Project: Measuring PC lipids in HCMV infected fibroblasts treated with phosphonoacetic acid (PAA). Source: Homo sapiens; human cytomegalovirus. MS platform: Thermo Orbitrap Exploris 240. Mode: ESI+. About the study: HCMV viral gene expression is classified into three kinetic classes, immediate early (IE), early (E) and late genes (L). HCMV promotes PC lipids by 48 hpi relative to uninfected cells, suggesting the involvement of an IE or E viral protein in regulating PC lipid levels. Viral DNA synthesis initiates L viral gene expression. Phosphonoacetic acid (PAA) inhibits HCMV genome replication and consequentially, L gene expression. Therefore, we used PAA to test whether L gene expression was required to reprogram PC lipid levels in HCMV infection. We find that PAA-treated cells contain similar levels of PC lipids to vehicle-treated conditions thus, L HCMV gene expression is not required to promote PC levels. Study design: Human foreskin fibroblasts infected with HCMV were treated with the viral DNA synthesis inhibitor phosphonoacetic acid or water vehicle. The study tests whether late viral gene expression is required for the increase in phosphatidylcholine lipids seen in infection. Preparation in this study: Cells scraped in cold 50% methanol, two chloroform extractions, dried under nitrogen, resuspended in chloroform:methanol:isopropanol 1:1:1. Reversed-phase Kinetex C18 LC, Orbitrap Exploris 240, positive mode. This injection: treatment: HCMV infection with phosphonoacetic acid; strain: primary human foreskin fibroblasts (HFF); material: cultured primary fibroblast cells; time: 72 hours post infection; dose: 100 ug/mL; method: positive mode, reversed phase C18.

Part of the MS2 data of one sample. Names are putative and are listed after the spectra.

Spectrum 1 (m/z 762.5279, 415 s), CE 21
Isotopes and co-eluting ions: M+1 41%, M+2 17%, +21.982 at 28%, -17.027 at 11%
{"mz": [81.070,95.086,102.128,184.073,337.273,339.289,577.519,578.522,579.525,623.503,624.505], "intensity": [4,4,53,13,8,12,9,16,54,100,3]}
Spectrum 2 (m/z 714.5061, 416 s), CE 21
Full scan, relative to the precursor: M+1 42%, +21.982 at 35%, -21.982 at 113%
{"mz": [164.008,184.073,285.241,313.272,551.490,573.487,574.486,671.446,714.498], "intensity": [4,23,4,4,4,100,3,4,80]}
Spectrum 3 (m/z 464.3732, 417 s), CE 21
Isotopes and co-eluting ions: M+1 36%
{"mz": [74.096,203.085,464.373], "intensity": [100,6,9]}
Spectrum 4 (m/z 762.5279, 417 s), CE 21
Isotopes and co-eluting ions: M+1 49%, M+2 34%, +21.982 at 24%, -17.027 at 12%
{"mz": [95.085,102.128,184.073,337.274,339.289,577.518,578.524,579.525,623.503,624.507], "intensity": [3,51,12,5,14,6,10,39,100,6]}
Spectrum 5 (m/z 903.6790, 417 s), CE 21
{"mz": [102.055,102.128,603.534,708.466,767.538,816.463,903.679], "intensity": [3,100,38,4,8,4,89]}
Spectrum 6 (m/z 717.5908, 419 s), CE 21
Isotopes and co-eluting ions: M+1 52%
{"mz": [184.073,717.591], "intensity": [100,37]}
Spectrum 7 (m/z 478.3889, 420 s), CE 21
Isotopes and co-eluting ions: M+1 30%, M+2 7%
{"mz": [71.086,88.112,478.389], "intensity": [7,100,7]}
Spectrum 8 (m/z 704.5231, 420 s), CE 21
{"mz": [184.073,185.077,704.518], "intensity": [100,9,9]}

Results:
1 (762.5279): C40H77NO10P+; most likely C40H76NO10P as [M+H]+. No structure assigned.
2 (714.5061): Level 4: C39H73NO8P+.
3 (464.3732): Tentative composition C28H50NO4+.
4 (762.5279): C40H77NO10P+; most likely C40H76NO10P as [M+H]+. No structure assigned. Likely class: Glycerophospholipids.
5 (903.6790): Not annotated.
6 (717.5908): C40H82N2O6P+; most likely C40H81N2O6P as [M+H]+. No structure assigned. Likely class: Sphingolipids.
7 (478.3889): Tentative composition C29H52NO4+.
8 (704.5231): [M+H]+ of PC 30:1, C38H74NO8P.
